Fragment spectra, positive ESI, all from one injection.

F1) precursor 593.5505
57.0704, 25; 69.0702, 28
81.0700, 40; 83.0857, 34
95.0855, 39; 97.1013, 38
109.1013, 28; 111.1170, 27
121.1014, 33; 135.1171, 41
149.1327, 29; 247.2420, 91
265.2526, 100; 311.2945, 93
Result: Composition C38H73O4+; not identified further. Likely class: Fatty Acyls. Observed at 7.2 min.

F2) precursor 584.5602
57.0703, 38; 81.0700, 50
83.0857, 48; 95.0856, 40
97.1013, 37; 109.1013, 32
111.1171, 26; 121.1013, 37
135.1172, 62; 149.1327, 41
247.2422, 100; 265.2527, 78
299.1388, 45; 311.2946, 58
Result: C36H74NO4+; most likely C36H70O4 as [M+NH4]+. No structure assigned. Likely class: Fatty Acyls. Observed at 7.5 min.

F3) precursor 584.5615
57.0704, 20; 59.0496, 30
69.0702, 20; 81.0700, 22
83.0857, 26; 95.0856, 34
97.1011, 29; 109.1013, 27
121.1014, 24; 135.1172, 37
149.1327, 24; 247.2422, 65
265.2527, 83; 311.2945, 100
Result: C36H74NO4+; most likely C36H70O4 as [M+NH4]+. No structure assigned. Likely class: Fatty Acyls. Observed at 7.1 min.

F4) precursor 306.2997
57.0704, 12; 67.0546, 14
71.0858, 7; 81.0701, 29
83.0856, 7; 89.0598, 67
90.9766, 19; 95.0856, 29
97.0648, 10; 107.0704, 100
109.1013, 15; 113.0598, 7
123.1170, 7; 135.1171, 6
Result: C17H40NO3+; most likely C17H36O3 as [M+NH4]+. No structure assigned. Observed at 6.4 min.
Structure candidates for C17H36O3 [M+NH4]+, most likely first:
0.39 2-(2-tridecoxyethoxy)ethanol, CCCCCCCCCCCCCOCCOCCO
0.61 not listed

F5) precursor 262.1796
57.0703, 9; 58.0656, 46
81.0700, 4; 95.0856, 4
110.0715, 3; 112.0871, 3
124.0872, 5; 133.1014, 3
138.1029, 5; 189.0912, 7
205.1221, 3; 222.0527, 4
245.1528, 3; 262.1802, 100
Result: Composition C16H24NO2+; not identified further. Observed at 8.2 min.

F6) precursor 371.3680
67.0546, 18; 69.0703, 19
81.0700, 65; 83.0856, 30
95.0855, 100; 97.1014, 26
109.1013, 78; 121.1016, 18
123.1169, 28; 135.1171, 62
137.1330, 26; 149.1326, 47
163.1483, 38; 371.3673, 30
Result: Composition C27H47+; not identified further. Likely class: Steroids and steroid derivatives. Observed at 8.0 min.

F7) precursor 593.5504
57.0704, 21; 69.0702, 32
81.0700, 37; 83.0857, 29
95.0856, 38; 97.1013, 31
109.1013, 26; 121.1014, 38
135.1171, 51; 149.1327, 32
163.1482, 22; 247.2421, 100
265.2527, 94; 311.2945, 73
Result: Composition C38H73O4+; not identified further. Likely class: Fatty Acyls. Observed at 7.7 min.

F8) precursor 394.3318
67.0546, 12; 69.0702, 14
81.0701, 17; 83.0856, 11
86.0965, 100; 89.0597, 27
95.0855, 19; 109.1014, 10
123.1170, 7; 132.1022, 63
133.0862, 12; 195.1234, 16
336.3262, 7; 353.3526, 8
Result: [M+H]+ of C24H43NO3. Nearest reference: FA 18:2 amide of leucine; the fit is partial. Belongs to N-acyl amide. Observed at 6.7 min.
